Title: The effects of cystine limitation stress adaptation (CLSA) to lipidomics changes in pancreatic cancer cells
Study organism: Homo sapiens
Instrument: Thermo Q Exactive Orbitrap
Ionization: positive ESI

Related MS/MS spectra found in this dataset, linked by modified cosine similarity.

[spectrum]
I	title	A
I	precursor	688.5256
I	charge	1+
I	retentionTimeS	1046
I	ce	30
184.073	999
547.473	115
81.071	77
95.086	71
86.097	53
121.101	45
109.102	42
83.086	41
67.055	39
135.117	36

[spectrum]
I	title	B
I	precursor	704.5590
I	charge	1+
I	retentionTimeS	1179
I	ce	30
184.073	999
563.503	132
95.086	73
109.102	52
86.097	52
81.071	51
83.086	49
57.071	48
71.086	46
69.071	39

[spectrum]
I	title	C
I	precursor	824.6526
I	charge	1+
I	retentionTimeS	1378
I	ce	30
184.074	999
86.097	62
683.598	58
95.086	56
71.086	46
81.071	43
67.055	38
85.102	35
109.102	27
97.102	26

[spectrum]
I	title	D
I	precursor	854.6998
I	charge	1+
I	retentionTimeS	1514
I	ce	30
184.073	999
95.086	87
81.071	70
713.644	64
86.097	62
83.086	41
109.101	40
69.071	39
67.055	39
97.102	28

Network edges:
D = B +C11H18 (150.141)
D = C +C2H6 (30.047)
D = A +C12H22 (166.174)

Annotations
D: Level 3: PC O-42:3 | C50H96NO7P | [M+H]+. Only the total of carbons and double bonds is known.
B: Level 3: PC O-31:1 | C39H78NO7P | [M+H]+. Sum composition; the individual chains are not resolved.
C: ether phosphatidylcholine; PC O-40:4; C48H90NO7P; [M+H]+.
A: ether phosphatidylcholine; PC O-30:2; C38H74NO7P; [M+H]+.
